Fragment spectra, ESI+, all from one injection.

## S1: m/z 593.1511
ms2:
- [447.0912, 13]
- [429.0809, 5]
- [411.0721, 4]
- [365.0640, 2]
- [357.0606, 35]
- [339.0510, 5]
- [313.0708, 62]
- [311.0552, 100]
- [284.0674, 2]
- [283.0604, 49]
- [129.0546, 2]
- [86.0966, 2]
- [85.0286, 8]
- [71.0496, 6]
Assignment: Likely formula C27H28O15 ([M+H]+, ion C27H29O15+). Likely class: Flavonoids. tR 182 s.
Annotated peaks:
- 71.0496 C4H7O+
- 85.0286 C4H5O2+
- 283.0604 C16H11O5+
- 311.0552 C17H11O6+
- 313.0708 C17H13O6+
- 339.0510 C18H11O7+
- 357.0606 C18H13O8+
- 411.0721 C21H15O9+
- 429.0809 C21H17O10+
- 447.0912 C21H19O11+

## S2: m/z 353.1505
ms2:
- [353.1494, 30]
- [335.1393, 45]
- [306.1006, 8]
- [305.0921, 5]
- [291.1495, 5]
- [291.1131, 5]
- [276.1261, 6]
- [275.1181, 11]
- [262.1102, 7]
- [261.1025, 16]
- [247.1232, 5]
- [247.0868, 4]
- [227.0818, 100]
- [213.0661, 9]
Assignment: Likely formula C20H20N2O4 ([M+H]+, ion C20H21N2O4+). tR 167 s.
Annotated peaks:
- 213.0661 C12H9N2O2+
- 227.0818 C13H11N2O2+
- 247.0868 C16H11N2O+
- 247.1232 C17H15N2+
- 261.1025 C17H13N2O+ (C3H8O3 lost)
- 275.1181 C18H15N2O+ (C2H6O3 lost)
- 291.1131 C18H15N2O2+ (C2H6O2 lost)
- 291.1495 C19H19N2O+ (CH2O3 lost)
- 305.0921 C18H13N2O3+ (C2H8O lost)
- 335.1393 C20H19N2O3+ (H2O lost)
- 353.1494 C20H21N2O4+ (precursor)

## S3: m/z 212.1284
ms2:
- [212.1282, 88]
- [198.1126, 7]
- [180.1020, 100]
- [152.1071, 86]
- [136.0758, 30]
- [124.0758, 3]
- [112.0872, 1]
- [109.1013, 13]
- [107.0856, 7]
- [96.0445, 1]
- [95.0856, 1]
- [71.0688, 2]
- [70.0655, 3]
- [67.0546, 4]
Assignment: Likely formula C11H17NO3 ([M+H]+, ion C11H18NO3+). tR 183 s.
Annotated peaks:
- 67.0546 C5H7+
- 107.0856 C8H11+
- 109.1013 C8H13+
- 136.0758 C8H10NO+ (C3H8O2 lost)
- 152.1071 C9H14NO+ (C2H4O2 lost)
- 180.1020 C10H14NO2+ (CH4O lost)
- 198.1126 C10H16NO3+ (CH2 lost)
- 212.1282 C11H18NO3+ (precursor)

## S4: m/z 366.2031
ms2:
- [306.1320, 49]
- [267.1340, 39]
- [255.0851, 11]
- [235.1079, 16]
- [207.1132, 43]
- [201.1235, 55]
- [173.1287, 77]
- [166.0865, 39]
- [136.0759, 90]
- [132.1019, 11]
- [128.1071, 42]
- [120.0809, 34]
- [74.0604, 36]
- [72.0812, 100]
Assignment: Likely formula C18H27N3O5 ([M+H]+, ion C18H28N3O5+). Likely class: Polypeptides. tR 156 s.
Chance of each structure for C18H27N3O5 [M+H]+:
- Val-Thr-Phe, CC(C)C(N)C(=O)NC(C(=O)NC(Cc1ccccc1)C(=O)O)C(C)O (48%)
- Thr-Val-Phe, CC(C)C(NC(=O)C(N)C(C)O)C(=O)NC(Cc1ccccc1)C(=O)O (4%)
- none of these (48%)
Annotated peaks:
- 72.0812 C4H10N+
- 74.0604 C3H8NO+
- 120.0809 C8H10N+
- 128.1071 C7H14NO+
- 132.1019 C6H14NO2+
- 136.0759 C8H10NO+
- 166.0865 C9H12NO2+
- 173.1287 C8H17N2O2+
- 201.1235 C9H17N2O3+
- 207.1132 C11H15N2O2+
- 235.1079 C12H15N2O3+
- 255.0851 C10H13N3O5+•
- 267.1340 C13H19N2O4+ (C5H9NO lost)

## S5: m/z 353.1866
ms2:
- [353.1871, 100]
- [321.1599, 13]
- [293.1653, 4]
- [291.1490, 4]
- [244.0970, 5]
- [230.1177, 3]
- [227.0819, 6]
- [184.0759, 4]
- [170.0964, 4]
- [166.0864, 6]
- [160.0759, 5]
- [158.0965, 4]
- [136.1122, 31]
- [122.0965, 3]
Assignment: Composition C21H25N2O3+; not identified further. tR 175 s.
Annotated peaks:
- 122.0965 C8H12N+
- 136.1122 C9H14N+
- 158.0965 C11H12N+
- 160.0759 C10H10NO+
- 166.0864 C9H12NO2+
- 170.0964 C12H12N+
- 184.0759 C12H10NO+
- 227.0819 C13H11N2O2+
- 230.1177 C14H16NO2+
- 244.0970 C14H14NO3+
- 291.1490 C19H19N2O+ (C2H6O2 lost)
- 293.1653 C19H21N2O+ (C2H4O2 lost)
- 321.1599 C20H21N2O2+ (CH4O lost)
- 353.1871 C21H25N2O3+ (precursor)

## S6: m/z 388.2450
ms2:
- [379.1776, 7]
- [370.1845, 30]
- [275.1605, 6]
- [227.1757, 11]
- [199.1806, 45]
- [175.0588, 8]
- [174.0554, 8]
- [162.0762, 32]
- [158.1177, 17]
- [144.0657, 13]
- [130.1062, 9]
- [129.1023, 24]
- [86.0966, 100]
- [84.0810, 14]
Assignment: Likely formula C18H33N3O6 ([M+H]+, ion C18H34N3O6+). tR 157 s.
Annotated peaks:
- 84.0810 C5H10N+
- 86.0966 C5H12N+
- 129.1023 C6H13N2O+
- 144.0657 C6H10NO3+
- 158.1177 C8H16NO2+
- 162.0762 C6H12NO4+
- 174.0554 C10H8NO2+
- 199.1806 C11H23N2O+
- 227.1757 C12H23N2O2+
- 275.1605 C12H23N2O5+

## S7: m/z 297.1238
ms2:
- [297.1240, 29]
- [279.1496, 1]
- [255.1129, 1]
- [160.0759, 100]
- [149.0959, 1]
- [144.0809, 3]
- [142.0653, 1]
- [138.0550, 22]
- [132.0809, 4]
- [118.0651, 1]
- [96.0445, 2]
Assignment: Composition C17H17N2O3+; not identified further. tR 185 s.
Annotated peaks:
- 138.0550 C7H8NO2+
- 160.0759 C10H10NO+
- 297.1240 C17H17N2O3+ (precursor)

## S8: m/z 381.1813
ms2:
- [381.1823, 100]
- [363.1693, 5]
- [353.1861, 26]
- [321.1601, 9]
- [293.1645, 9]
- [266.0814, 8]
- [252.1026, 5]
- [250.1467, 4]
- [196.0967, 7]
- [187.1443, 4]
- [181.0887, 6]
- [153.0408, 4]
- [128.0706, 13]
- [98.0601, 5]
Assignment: Likely formula C22H24N2O4 ([M+H]+, ion C22H25N2O4+). tR 180 s.
Annotated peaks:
- 98.0601 C5H8NO+
- 128.0706 C6H10NO2+
- 181.0887 C13H11N+•
- 196.0967 C10H14NO3+
- 250.1467 C17H18N2+•
- 252.1026 C16H14NO2+
- 266.0814 C16H12NO3+
- 293.1645 C19H21N2O+ (C3H4O3 lost)
- 321.1601 C20H21N2O2+ (C2H4O2 lost)
- 353.1861 C21H25N2O3+ (CO lost)
- 381.1823 C22H25N2O4+ (precursor)

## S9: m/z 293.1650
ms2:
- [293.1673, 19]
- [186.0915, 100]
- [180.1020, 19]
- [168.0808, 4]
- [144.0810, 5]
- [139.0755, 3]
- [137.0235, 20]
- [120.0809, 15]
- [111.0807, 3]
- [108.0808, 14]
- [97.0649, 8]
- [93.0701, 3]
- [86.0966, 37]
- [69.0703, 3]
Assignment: Composition C19H21N2O+; not identified further. tR 194 s.
Annotated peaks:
- 86.0966 C5H12N+
- 97.0649 C6H9O+
- 108.0808 C7H10N+
- 120.0809 C8H10N+
- 144.0810 C10H10N+
- 186.0915 C12H12NO+
- 293.1673 C19H21N2O+ (precursor)

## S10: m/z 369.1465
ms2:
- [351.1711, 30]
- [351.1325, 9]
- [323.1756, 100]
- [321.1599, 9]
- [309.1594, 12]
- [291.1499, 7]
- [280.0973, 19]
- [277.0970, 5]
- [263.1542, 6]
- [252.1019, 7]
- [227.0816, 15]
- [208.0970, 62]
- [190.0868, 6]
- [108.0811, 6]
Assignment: Not annotated. tR 168 s.

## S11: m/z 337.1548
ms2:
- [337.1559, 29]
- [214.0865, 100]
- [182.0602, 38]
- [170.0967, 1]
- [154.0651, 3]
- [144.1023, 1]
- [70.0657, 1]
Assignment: Likely formula C20H20N2O3 ([M+H]+, ion C20H21N2O3+). tR 166 s.
Annotated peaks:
- 182.0602 C12H8NO+
- 214.0865 C13H12NO2+
- 337.1559 C20H21N2O3+ (precursor)

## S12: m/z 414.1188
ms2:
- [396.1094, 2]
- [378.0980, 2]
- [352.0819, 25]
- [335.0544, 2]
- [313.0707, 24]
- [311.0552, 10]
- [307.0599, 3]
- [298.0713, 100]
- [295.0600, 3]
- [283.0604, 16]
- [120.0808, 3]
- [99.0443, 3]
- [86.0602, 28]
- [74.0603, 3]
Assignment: Tentative composition C21H20NO8+. tR 178 s.
Annotated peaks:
- 86.0602 C4H8NO+
- 283.0604 C16H11O5+
- 298.0713 C16H12NO5+
- 311.0552 C17H11O6+
- 313.0707 C17H13O6+
- 352.0819 C19H14NO6+ (C2H6O2 lost)

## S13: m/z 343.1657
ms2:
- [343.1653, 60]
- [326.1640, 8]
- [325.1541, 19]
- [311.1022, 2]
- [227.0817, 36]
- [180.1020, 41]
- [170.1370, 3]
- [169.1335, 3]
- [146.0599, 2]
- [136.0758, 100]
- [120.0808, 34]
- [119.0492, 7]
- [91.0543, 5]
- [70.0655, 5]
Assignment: Likely formula C19H22N2O4 ([M+H]+, ion C19H23N2O4+). Likely class: Carboxylic acids and derivatives. tR 185 s.
Chance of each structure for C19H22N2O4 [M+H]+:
- COC(=O)C(Cc1ccccc1)NC(=O)C(N)Cc1ccc(O)cc1 (in silico) (16%)
- none of these (84%)
Annotated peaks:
- 70.0655 C4H8N+
- 91.0543 C7H7+
- 119.0492 C8H7O+
- 120.0808 C8H10N+
- 136.0758 C8H10NO+
- 180.1020 C10H14NO2+
- 227.0817 C13H11N2O2+
- 325.1541 C19H21N2O3+ (H2O lost)
- 343.1653 C19H23N2O4+ (precursor)

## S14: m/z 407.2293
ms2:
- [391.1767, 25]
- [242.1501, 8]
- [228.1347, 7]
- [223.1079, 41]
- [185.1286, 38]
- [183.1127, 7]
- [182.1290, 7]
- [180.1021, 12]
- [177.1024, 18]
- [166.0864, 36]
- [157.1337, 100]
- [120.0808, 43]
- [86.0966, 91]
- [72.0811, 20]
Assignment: Likely formula C20H30N4O5 ([M+H]+, ion C20H31N4O5+). tR 182 s.
Chance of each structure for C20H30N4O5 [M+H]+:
- CC(C)CC(NC(=O)C(C)N)C(=O)NCC(=O)NC(Cc1ccccc1)C(=O)O (in silico) (15%)
- none of these (85%)
Annotated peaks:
- 72.0811 C4H10N+
- 86.0966 C5H12N+
- 120.0808 C8H10N+
- 157.1337 C8H17N2O+
- 166.0864 C9H12NO2+
- 177.1024 C10H13N2O+
- 180.1021 C10H14NO2+
- 182.1290 C9H16N3O+
- 183.1127 C9H15N2O2+
- 185.1286 C9H17N2O2+
- 223.1079 C11H15N2O3+
- 228.1347 C10H18N3O3+
- 242.1501 C11H20N3O3+

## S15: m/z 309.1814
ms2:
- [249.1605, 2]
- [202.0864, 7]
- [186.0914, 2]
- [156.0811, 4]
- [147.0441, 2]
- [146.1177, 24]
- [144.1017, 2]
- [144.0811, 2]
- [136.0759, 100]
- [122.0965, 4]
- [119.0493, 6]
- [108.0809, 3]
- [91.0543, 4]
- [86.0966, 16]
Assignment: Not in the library, but it fragments like H-Tyr-Leu-OH (CC(C)CC(NC(=O)C(N)Cc1ccc(O)cc1)C(=O)O) offset by +14.0157 = +CH2. Formula C16H24N2O4, [M+H]+. Reads as one more CH2 (methylated form or homolog). Treat the relationship as a lead only. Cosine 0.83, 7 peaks. tR 175 s.
Annotated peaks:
- 86.0966 C5H12N+
- 91.0543 C7H7+
- 119.0493 C8H7O+
- 136.0759 C8H10NO+
- 144.1017 C7H14NO2+
- 146.1177 C7H16NO2+
- 147.0441 C9H7O2+
- 249.1605 C14H21N2O2+ (C2H4O2 lost)

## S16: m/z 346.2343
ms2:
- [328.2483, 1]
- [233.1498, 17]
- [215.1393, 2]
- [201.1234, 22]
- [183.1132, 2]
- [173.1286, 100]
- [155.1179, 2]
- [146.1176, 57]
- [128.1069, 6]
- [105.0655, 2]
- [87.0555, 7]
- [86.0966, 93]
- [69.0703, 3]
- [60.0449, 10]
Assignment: Likely formula C16H31N3O5 ([M+H]+, ion C16H32N3O5+). tR 192 s.
Annotated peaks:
- 60.0449 C2H6NO+
- 86.0966 C5H12N+
- 87.0555 C3H7N2O+
- 128.1069 C7H14NO+
- 146.1176 C7H16NO2+
- 173.1286 C8H17N2O2+
- 201.1234 C9H17N2O3+
- 233.1498 C10H21N2O4+

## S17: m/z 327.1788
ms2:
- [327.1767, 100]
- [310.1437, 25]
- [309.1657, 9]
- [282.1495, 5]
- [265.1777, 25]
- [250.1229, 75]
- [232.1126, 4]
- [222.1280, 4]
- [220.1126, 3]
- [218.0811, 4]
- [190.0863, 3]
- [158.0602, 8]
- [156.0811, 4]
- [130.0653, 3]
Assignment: Not annotated. tR 172 s.

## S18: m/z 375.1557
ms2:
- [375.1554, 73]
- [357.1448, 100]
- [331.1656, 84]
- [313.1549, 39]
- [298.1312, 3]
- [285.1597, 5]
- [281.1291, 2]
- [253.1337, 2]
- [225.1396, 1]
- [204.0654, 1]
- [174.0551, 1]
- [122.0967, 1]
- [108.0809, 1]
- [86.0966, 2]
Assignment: Likely formula C19H22N2O6 ([M+H]+, ion C19H23N2O6+). tR 151 s.
Annotated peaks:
- 285.1597 C17H21N2O2+ (C2H2O4 lost)
- 313.1549 C18H21N2O3+ (CH2O3 lost)
- 331.1656 C18H23N2O4+ (CO2 lost)
- 357.1448 C19H21N2O5+ (H2O lost)
- 375.1554 C19H23N2O6+ (precursor)

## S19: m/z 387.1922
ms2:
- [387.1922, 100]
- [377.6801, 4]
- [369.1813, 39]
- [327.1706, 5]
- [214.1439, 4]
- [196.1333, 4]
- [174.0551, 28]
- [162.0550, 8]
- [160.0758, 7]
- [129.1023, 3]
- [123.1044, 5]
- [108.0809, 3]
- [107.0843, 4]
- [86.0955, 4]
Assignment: Likely formula C21H26N2O5 ([M+H]+, ion C21H27N2O5+). tR 154 s.
Annotated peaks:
- 86.0955 C5H12N+
- 108.0809 C7H10N+
- 129.1023 C6H13N2O+
- 160.0758 C10H10NO+
- 162.0550 C9H8NO2+
- 174.0551 C10H8NO2+
- 196.1333 C11H18NO2+
- 214.1439 C11H20NO3+
- 327.1706 C19H23N2O3+ (C2H4O2 lost)
- 369.1813 C21H25N2O4+ (H2O lost)
- 387.1922 C21H27N2O5+ (precursor)

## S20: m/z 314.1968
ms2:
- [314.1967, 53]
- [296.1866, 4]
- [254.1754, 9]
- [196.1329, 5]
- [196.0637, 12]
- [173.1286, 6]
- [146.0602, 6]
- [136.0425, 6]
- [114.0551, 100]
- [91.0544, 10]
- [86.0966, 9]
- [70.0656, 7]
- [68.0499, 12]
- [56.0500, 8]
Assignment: Tentative composition C16H28NO5+. tR 190 s.
Annotated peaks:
- 56.0500 C3H6N+
- 68.0499 C4H6N+
- 70.0656 C4H8N+
- 86.0966 C5H12N+
- 91.0544 C7H7+
- 114.0551 C5H8NO2+
- 146.0602 C9H8NO+
- 196.1329 C11H18NO2+
- 254.1754 C14H24NO3+ (C2H4O2 lost)
- 296.1866 C16H26NO4+ (H2O lost)
- 314.1967 C16H28NO5+ (precursor)

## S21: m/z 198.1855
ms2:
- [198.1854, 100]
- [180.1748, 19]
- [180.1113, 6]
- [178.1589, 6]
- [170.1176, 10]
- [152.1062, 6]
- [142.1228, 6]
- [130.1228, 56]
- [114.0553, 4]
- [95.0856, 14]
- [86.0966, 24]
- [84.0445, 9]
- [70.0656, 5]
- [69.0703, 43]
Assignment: Likely formula C12H23NO ([M+H]+, ion C12H24NO+). tR 190 s.
Annotated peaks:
- 69.0703 C5H9+
- 70.0656 C4H8N+
- 84.0445 C4H6NO+
- 86.0966 C5H12N+
- 95.0856 C7H11+
- 130.1228 C7H16NO+ (C5H8 lost)
- 142.1228 C8H16NO+ (C4H8 lost)
- 180.1748 C12H22N+ (H2O lost)
- 198.1854 C12H24NO+ (precursor)

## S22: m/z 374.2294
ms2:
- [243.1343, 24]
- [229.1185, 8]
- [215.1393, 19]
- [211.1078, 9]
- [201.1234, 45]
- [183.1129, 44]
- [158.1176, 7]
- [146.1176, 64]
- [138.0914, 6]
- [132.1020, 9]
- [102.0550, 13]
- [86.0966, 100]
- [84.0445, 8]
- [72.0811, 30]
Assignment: Likely formula C17H31N3O6 ([M+H]+, ion C17H32N3O6+). Likely class: Polypeptides. tR 176 s.
Annotated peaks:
- 72.0811 C4H10N+
- 84.0445 C4H6NO+
- 86.0966 C5H12N+
- 102.0550 C4H8NO2+
- 132.1020 C6H14NO2+
- 138.0914 C8H12NO+
- 146.1176 C7H16NO2+
- 158.1176 C8H16NO2+
- 183.1129 C9H15N2O2+
- 201.1234 C9H17N2O3+
- 211.1078 C10H15N2O3+
- 215.1393 C10H19N2O3+
- 229.1185 C10H17N2O4+
- 243.1343 C11H19N2O4+

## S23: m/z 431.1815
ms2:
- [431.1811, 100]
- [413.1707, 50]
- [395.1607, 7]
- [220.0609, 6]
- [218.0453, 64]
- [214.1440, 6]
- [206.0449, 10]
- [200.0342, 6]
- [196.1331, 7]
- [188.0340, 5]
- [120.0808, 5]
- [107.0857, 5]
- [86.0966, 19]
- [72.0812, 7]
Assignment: Likely formula C22H26N2O7 ([M+H]+, ion C22H27N2O7+). tR 156 s.
Annotated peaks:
- 72.0812 C4H10N+
- 86.0966 C5H12N+
- 107.0857 C8H11+
- 120.0808 C8H10N+
- 188.0340 C10H6NO3+
- 196.1331 C11H18NO2+
- 200.0342 C11H6NO3+
- 206.0449 C10H8NO4+
- 214.1440 C11H20NO3+
- 218.0453 C11H8NO4+
- 220.0609 C11H10NO4+
- 395.1607 C22H23N2O5+ (2 H2O lost)
- 413.1707 C22H25N2O6+ (H2O lost)
- 431.1811 C22H27N2O7+ (precursor)

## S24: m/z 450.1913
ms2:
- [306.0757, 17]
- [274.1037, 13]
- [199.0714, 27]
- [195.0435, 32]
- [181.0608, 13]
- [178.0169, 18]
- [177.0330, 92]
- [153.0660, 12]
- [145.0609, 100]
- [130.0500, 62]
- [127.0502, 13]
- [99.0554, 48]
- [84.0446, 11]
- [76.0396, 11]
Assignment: Likely formula C18H31N3O8S ([M+H]+, ion C18H32N3O8S+). Likely class: Carboxylic acids and derivatives. tR 160 s.
Annotated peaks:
- 76.0396 C2H6NO2+
- 84.0446 C4H6NO+
- 99.0554 C4H7N2O+
- 127.0502 C5H7N2O2+
- 130.0500 C5H8NO3+
- 145.0609 C5H9N2O3+
- 153.0660 C7H9N2O2+
- 178.0169 C5H8NO4S+
- 181.0608 C8H9N2O3+
- 199.0714 C8H11N2O4+
- 274.1037 C10H16N3O6+
- 306.0757 C10H16N3O6S+

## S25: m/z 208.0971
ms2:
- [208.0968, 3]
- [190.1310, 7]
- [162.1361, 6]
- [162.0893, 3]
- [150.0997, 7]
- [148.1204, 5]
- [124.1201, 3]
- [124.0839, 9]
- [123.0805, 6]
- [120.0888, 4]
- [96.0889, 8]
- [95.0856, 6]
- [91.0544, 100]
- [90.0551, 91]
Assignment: Likely formula C11H13NO3 ([M+H]+, ion C11H14NO3+). tR 160 s.
Chance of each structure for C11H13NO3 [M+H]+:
- phenylacetylalanine, CC(NC(=O)Cc1ccccc1)C(=O)O (20%)
- none of these (80%)
Annotated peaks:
- 90.0551 C3H8NO2+
- 91.0544 C7H7+
- 95.0856 C7H11+
- 123.0805 C8H11O+ (C3H3NO2 lost)
- 208.0968 C11H14NO3+ (precursor)

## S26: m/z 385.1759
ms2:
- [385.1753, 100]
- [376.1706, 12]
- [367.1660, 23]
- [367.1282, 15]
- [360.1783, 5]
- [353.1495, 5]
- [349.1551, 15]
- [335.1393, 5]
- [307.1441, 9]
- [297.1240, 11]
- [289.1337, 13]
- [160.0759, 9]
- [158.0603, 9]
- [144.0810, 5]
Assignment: Likely formula C21H24N2O5 ([M+H]+, ion C21H25N2O5+). tR 188 s.
Annotated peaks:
- 144.0810 C10H10N+
- 158.0603 C10H8NO+
- 160.0759 C10H10NO+
- 289.1337 C19H17N2O+ (C2H8O4 lost)
- 297.1240 C17H17N2O3+ (C4H8O2 lost)
- 307.1441 C19H19N2O2+ (C2H6O3 lost)
- 335.1393 C20H19N2O3+ (CH6O2 lost)
- 349.1551 C21H21N2O3+ (2 H2O lost)
- 353.1495 C20H21N2O4+ (CH4O lost)
- 367.1660 C21H23N2O4+ (H2O lost)
- 385.1753 C21H25N2O5+ (precursor)

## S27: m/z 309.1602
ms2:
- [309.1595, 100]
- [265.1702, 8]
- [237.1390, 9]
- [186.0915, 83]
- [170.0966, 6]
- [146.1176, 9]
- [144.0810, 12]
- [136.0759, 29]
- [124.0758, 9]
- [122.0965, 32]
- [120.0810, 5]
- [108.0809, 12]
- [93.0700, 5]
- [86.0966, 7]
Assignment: Likely formula C19H20N2O2 ([M+H]+, ion C19H21N2O2+). tR 171 s.
Chance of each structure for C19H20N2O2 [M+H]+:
- normavacurine-21-one, CC=C1C(=O)N2CCc3c4n(c5ccccc35)C(CO)C1CC42 (11%)
- O=C1OCC=C2CN3CCC45c6ccccc6NC4C1C2CC35 (3%)
- none of these (86%)
Annotated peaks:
- 86.0966 C5H12N+
- 93.0700 C7H9+
- 108.0809 C7H10N+
- 120.0810 C8H10N+
- 122.0965 C8H12N+
- 124.0758 C7H10NO+
- 136.0759 C8H10NO+
- 144.0810 C10H10N+
- 170.0966 C12H12N+
- 186.0915 C12H12NO+
- 237.1390 C16H17N2+ (C3H4O2 lost)
- 265.1702 C18H21N2+ (CO2 lost)
- 309.1595 C19H21N2O2+ (precursor)

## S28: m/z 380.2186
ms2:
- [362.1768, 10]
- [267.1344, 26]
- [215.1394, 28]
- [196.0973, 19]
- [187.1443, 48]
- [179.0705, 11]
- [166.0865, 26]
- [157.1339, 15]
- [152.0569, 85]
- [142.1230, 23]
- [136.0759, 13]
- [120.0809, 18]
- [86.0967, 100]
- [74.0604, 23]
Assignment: Likely formula C19H29N3O5 ([M+H]+, ion C19H30N3O5+). Likely class: Polypeptides. tR 176 s.
Chance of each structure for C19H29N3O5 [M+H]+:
- Ile-Thr-Phe, CCC(C)C(N)C(=O)NC(C(=O)NC(Cc1ccccc1)C(=O)O)C(C)O (49%)
- none of these (51%)
Annotated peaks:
- 74.0604 C3H8NO+
- 86.0967 C5H12N+
- 120.0809 C8H10N+
- 136.0759 C8H10NO+
- 142.1230 C8H16NO+
- 157.1339 C8H17N2O+
- 166.0865 C9H12NO2+
- 179.0705 C10H11O3+
- 187.1443 C9H19N2O2+
- 196.0973 C10H14NO3+
- 215.1394 C10H19N2O3+
- 267.1344 C13H19N2O4+

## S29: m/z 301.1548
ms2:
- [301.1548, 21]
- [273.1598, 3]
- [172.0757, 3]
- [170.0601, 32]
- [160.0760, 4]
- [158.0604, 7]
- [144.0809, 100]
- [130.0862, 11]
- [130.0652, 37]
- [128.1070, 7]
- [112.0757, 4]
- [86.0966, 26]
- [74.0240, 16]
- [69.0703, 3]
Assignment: Composition C17H21N2O3+; not identified further. tR 182 s.
Annotated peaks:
- 74.0240 C2H4NO2+
- 86.0966 C5H12N+
- 128.1070 C7H14NO+
- 130.0652 C9H8N+
- 130.0862 C6H12NO2+
- 144.0809 C10H10N+
- 158.0604 C10H8NO+
- 160.0760 C10H10NO+
- 170.0601 C11H8NO+
- 301.1548 C17H21N2O3+ (precursor)

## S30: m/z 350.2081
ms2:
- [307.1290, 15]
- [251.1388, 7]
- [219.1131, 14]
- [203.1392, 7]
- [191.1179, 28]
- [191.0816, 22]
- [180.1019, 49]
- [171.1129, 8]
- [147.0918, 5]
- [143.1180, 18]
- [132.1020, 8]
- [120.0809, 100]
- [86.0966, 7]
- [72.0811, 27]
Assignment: Likely formula C18H27N3O4 ([M+H]+, ion C18H28N3O4+). Likely class: Polypeptides. tR 187 s.
Annotated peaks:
- 72.0811 C4H10N+
- 86.0966 C5H12N+
- 120.0809 C8H10N+
- 132.1020 C6H14NO2+
- 143.1180 C7H15N2O+
- 147.0918 C9H11N2+
- 171.1129 C8H15N2O2+
- 180.1019 C10H14NO2+
- 191.0816 C10H11N2O2+
- 191.1179 C11H15N2O+
- 203.1392 C9H19N2O3+
- 219.1131 C12H15N2O2+
- 251.1388 C13H19N2O3+ (C5H9NO lost)

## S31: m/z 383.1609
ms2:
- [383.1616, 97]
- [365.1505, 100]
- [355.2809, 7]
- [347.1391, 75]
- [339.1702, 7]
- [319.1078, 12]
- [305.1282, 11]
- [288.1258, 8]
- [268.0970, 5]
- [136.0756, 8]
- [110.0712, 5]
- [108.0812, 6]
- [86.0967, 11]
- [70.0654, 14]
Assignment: Likely formula C21H22N2O5 ([M+H]+, ion C21H23N2O5+). tR 153 s.
Annotated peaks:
- 70.0654 C4H8N+
- 86.0967 C5H12N+
- 108.0812 C7H10N+
- 136.0756 C8H10NO+
- 268.0970 C16H14NO3+
- 305.1282 C19H17N2O2+ (C2H6O3 lost)
- 319.1078 C19H15N2O3+ (C2H8O2 lost)
- 339.1702 C20H23N2O3+ (CO2 lost)
- 347.1391 C21H19N2O3+ (2 H2O lost)
- 365.1505 C21H21N2O4+ (H2O lost)
- 383.1616 C21H23N2O5+ (precursor)

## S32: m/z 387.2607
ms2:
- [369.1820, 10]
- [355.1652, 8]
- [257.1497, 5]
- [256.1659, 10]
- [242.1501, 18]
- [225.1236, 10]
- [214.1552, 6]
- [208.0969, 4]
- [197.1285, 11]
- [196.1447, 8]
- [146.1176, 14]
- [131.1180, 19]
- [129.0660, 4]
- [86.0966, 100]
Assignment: Likely formula C18H34N4O5 ([M+H]+, ion C18H35N4O5+). tR 191 s.
Annotated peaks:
- 86.0966 C5H12N+
- 131.1180 C6H15N2O+
- 146.1176 C7H16NO2+
- 196.1447 C10H18N3O+
- 197.1285 C10H17N2O2+
- 208.0969 C11H14NO3+
- 214.1552 C10H20N3O2+
- 225.1236 C11H17N2O3+
- 242.1501 C11H20N3O3+
- 256.1659 C12H22N3O3+
- 257.1497 C12H21N2O4+

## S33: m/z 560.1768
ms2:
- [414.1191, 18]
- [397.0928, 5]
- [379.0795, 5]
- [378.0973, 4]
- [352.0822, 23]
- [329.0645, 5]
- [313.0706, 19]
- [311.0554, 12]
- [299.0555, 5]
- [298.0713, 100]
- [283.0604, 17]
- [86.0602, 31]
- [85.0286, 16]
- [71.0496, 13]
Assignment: Tentative composition C27H30NO12+. tR 178 s.
Annotated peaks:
- 71.0496 C4H7O+
- 85.0286 C4H5O2+
- 86.0602 C4H8NO+
- 283.0604 C16H11O5+
- 298.0713 C16H12NO5+
- 299.0555 C16H11O6+
- 311.0554 C17H11O6+
- 313.0706 C17H13O6+
- 352.0822 C19H14NO6+
- 397.0928 C21H17O8+
- 414.1191 C21H20NO8+

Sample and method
Source given for the study: environmental samples
Acquired on: Q Exactive
Method: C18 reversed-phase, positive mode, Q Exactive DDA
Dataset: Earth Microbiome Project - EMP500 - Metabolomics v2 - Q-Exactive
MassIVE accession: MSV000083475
